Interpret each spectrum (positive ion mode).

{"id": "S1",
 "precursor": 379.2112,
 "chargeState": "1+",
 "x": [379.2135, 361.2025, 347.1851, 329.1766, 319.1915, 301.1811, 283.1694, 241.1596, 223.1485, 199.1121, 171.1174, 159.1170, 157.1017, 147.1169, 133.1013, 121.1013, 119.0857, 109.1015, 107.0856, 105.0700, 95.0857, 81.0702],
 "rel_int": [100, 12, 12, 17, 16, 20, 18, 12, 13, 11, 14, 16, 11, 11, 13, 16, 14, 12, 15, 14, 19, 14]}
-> C21H31O6+; most likely C21H30O6 as [M+H]+. No structure assigned. Retention time: 9.6 min.

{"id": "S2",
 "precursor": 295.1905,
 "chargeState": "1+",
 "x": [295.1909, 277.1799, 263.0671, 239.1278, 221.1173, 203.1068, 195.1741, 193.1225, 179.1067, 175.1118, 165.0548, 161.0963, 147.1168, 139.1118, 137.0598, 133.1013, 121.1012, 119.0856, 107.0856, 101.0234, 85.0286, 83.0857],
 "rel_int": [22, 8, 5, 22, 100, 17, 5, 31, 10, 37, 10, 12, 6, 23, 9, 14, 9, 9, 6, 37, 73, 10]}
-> Assigned ions: 221.1173 C13H17O3+, 193.1225 C12H17O2+, 175.1118 C12H15O+, 139.1118 C9H15O+, 101.0234 C4H5O3+, 85.0286 C4H5O2+. C17H27O4+; most likely C17H26O4 as [M+H]+. No structure assigned. Retention time: 9.6 min.

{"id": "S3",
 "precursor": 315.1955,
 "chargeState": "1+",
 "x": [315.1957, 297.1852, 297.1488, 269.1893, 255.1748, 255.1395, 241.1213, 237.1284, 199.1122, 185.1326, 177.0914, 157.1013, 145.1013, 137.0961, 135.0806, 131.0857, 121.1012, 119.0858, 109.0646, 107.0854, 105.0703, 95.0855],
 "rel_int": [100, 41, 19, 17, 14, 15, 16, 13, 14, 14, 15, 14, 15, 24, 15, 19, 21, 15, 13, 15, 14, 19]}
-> Fragments: 297.1852 C20H25O2+, 269.1893 C19H25O+, 137.0961 C9H13O+, 131.0857 C10H11+, 121.1012 C9H13+, 95.0855 C7H11+. The ion is C20H27O3+. Retention time: 9.6 min.

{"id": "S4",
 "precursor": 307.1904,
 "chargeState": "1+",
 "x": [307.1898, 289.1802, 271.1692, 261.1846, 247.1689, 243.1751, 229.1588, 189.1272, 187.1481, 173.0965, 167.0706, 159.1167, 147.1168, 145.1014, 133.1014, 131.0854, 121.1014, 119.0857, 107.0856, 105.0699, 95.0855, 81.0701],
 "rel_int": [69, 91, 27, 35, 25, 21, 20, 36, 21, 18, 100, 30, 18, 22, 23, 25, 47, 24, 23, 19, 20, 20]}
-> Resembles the [M+H]+ spectrum of parthenolide (C=C1C(=O)OC2C1CCC(C)=CCCC1(C)OC21, m/z 249.1485); the precursor differs by +C3H6O. That gives C18H26O4 ([M+H]+). The scaffold is a hypothesis. Retention time: 9.6 min.

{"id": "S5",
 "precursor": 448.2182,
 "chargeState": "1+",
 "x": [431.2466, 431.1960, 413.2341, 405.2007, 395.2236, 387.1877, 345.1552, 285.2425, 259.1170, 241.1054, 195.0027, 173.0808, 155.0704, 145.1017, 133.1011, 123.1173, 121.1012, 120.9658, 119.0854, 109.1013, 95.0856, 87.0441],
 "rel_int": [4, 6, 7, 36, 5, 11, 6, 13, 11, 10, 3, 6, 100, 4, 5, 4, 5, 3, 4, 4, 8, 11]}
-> The ion is C20H34NO10+. Retention time: 9.7 min.

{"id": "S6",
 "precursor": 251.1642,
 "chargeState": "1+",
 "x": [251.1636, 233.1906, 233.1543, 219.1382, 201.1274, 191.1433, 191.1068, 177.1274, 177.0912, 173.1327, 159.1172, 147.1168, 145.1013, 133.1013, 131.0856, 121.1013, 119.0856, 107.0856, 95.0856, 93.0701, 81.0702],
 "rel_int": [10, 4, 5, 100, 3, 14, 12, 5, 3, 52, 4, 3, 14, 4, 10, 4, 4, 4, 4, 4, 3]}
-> Peaks explained: 219.1382 C14H19O2+, 191.1433 C13H19O+, 191.1068 C12H15O2+, 173.1327 C13H17+, 145.1013 C11H13+, 131.0856 C10H11+. C15H23O3+; most likely C15H22O3 as [M+H]+. No structure assigned. Retention time: 9.7 min.

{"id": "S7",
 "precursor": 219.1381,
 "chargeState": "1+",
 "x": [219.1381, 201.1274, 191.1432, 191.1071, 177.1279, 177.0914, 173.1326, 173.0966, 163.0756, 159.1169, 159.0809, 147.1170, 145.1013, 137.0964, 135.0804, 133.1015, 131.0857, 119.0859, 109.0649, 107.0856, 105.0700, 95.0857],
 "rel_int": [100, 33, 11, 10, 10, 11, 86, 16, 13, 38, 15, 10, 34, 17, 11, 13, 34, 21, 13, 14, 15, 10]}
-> The ion is C14H19O2+. Possibly an in-source product of S6. Retention time: 9.7 min.

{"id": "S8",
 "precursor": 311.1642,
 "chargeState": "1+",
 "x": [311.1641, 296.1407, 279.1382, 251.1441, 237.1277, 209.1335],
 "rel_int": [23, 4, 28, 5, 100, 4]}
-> The ion is C20H23O3+. Retention time: 9.7 min.

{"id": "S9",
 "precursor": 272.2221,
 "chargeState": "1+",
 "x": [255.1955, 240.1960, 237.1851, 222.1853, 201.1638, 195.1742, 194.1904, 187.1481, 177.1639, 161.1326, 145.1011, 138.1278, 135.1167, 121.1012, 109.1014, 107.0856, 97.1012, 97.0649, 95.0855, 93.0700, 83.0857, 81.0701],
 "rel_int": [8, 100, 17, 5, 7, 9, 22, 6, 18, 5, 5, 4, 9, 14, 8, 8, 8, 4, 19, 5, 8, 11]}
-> The ion is C15H30NO3+. Retention time: 9.7 min.

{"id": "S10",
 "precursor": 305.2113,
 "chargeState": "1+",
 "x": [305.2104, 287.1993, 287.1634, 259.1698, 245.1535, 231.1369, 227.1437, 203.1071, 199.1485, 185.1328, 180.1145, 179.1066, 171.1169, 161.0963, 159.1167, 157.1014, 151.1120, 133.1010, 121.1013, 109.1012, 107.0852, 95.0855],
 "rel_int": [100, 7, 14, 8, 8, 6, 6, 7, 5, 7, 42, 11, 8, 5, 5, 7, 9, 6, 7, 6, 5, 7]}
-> The ion is C19H29O3+. Retention time: 9.7 min.

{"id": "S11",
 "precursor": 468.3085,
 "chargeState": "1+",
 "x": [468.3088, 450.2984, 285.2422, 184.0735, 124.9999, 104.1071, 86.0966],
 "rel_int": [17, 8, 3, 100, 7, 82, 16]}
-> Fragment formulas: 184.0735 C5H15NO4P+, 104.1071 C5H14NO+, 86.0966 C5H12N+. lysophosphatidylcholine; LPC 14:0; C22H46NO7P; [M+H]+. Retention time: 9.7 min.

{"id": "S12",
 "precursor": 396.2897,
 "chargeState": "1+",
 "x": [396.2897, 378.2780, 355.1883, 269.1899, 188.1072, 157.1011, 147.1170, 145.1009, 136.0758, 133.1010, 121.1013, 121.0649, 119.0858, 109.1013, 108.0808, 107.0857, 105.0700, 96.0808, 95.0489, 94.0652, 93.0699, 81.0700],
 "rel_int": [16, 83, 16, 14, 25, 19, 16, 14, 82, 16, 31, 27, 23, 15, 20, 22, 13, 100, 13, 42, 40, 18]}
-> The ion is C26H38NO2+. Retention time: 9.8 min.

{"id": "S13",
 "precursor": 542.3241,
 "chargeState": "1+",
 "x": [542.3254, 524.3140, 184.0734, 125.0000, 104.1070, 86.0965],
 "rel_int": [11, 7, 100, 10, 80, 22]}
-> LPC 20:5, C28H48NO7P, [M+H]+; lysophosphatidylcholine by its class-specific fragments. Retention time: 9.8 min.

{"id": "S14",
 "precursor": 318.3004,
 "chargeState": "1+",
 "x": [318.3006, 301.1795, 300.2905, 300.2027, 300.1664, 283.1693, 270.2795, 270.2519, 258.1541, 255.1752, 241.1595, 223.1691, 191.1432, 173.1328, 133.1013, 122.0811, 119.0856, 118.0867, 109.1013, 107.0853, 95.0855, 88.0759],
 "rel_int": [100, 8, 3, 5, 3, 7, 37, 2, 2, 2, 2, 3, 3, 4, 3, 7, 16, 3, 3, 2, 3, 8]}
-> Peaks explained: 270.2795 C17H36NO+, 122.0811 C4H12NO3+, 119.0856 C9H11+, 88.0759 C4H10NO+. The ion is C18H40NO3+. Retention time: 9.8 min.

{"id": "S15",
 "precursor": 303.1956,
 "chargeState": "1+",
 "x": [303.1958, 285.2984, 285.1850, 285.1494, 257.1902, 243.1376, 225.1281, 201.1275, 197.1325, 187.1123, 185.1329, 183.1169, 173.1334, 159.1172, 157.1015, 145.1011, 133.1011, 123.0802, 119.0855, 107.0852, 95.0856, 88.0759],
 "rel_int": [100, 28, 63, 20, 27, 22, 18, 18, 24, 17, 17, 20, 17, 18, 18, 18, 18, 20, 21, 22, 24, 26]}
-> The ion is C19H27O3+. Retention time: 9.8 min.
Structure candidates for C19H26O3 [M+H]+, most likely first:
  4% CC(C)C1=C2C(O)C(=O)C(C)C3CCC(=O)C3=CC2(C)CC1
  4% CC1=CCC(C)C2=C(C)C(C)(OC2=O)C(C)(C)C=C(C)C1=O
  4% caribenol A, CC1=CC2CC(C)C3CCC(C)C4=C3C(O)(OC4=O)C2(C)C1
  88% other

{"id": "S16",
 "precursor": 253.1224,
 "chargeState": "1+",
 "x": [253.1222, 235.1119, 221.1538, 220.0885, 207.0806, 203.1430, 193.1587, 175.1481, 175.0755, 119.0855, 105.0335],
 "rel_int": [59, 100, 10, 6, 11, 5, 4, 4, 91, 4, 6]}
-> Fragment formulas: 235.1119 C17H15O+, 175.0755 C11H11O2+. C17H17O2+; most likely C17H16O2 as [M+H]+. No structure assigned. Retention time: 9.8 min.

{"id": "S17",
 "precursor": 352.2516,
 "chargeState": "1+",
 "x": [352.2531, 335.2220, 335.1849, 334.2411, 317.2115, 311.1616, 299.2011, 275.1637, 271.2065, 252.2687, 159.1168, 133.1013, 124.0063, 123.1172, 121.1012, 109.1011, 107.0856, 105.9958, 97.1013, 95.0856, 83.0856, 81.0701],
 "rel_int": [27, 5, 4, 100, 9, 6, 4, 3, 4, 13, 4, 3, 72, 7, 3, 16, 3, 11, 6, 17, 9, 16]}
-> C17H38NO4S+; most likely C17H37NO4S as [M+H]+. No structure assigned. Class: Organic sulfonic acids and derivatives. Retention time: 9.8 min.
Structure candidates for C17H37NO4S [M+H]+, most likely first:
  30% Capnine, CC(C)CCCCCCCCCCCC(O)C(N)CS(=O)(=O)O
  8% CCCCCCCCCCCCCCC(O)C(N)CS(=O)(=O)O (in silico)
  62% other

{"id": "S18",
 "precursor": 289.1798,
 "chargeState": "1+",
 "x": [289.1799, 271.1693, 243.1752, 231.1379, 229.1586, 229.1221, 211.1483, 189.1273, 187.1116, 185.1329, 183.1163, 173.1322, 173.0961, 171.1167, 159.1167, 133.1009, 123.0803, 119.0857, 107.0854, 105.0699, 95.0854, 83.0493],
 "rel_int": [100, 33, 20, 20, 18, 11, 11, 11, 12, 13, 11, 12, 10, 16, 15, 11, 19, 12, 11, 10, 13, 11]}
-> Fragments: 271.1693 C18H23O2+, 243.1752 C17H23O+, 231.1379 C15H19O2+, 229.1586 C16H21O+, 171.1167 C13H15+, 123.0803 C8H11O+. The ion is C18H25O3+. Retention time: 9.8 min.

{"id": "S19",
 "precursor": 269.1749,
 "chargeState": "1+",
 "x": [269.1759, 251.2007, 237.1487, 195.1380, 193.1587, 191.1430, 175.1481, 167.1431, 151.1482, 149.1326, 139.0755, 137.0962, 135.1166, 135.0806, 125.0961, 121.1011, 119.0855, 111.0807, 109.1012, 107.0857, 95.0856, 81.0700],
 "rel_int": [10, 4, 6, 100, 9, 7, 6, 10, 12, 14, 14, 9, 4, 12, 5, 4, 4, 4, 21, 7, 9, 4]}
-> Main product ions: 195.1380 C12H19O2+, 149.1326 C11H17+, 139.0755 C8H11O2+, 109.1012 C8H13+. C15H25O4+; most likely C15H24O4 as [M+H]+. No structure assigned. Retention time: 9.8 min.

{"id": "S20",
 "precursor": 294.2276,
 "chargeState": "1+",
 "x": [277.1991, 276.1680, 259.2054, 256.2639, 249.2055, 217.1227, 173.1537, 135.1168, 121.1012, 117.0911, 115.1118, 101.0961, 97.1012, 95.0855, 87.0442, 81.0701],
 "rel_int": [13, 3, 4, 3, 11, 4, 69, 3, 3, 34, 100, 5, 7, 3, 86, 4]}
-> Fragment formulas: 173.1537 C10H21O2+, 117.0911 C6H13O2+, 115.1118 C7H15O+, 87.0442 C4H7O2+. C14H32NO5+; most likely C14H28O5 as [M+NH4]+. No structure assigned. Retention time: 9.8 min.
Structure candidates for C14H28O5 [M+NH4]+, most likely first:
  9% 2-[2-(2-butoxypropoxy)propoxy]propyl formate, CCCCOC(C)COC(C)COC(C)COC=O
  7% CCCCOCC(C)OCC(C)OCC(C)OC=O (in silico)
  3% CCCCOCCCOCCCOCCCOC=O (in silico)
  3% 2-[2-(2-butan-2-yloxypropoxy)propoxy]propyl formate, CCC(C)OC(C)COC(C)COC(C)COC=O
  78% other

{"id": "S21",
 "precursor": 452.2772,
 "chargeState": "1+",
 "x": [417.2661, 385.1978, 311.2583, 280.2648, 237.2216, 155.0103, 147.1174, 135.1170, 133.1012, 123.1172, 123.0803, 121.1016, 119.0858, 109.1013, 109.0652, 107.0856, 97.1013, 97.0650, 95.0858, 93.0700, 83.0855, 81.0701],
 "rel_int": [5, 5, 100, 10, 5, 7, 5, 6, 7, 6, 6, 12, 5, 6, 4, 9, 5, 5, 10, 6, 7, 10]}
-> Lipid: LPE 16:1 (C21H42NO7P, [M+H]+). Double-bond position and branching are not determined. Retention time: 9.9 min.

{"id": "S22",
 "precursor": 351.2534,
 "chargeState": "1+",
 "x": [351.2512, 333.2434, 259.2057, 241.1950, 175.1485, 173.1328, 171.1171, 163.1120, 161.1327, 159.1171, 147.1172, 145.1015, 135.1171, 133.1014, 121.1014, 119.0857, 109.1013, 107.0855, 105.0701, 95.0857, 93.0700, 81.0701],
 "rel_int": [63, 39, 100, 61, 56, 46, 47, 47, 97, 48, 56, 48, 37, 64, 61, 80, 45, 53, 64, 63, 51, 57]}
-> Not annotated. Retention time: 9.9 min.

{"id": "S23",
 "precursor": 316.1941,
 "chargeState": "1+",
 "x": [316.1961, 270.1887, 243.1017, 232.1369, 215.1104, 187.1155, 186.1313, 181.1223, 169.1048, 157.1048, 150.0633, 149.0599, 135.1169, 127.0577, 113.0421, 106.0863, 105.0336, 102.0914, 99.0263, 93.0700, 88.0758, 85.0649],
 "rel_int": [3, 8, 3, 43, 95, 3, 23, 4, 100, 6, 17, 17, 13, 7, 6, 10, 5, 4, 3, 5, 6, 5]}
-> C16H30NO3S+; most likely C16H29NO3S as [M+H]+. No structure assigned. Retention time: 9.9 min.

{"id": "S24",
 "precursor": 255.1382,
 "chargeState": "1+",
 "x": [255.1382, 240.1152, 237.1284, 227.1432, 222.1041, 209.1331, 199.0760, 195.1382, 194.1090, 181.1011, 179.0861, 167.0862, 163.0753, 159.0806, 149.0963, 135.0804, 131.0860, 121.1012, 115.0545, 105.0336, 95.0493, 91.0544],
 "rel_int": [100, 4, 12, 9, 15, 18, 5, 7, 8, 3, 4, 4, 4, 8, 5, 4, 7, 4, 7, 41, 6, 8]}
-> The ion is C17H19O2+. Retention time: 9.9 min.

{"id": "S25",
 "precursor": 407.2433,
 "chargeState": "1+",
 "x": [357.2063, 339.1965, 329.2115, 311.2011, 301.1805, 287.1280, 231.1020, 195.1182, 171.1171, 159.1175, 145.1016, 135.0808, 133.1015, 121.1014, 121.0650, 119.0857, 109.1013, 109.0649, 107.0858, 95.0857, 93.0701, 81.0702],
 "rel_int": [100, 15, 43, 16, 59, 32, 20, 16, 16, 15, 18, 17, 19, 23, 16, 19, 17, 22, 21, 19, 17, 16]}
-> C23H35O6+; most likely C23H34O6 as [M+H]+. No structure assigned. Retention time: 10.0 min.

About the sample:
Source given for the study: environmental samples
Instrument: Q Exactive
Extract: solid phase extraction (PPL), methanol
Method: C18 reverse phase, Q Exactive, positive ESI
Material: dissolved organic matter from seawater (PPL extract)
Title: Lab ETNP 2017 and 2018
Keywords: DOM, marine metabolomes
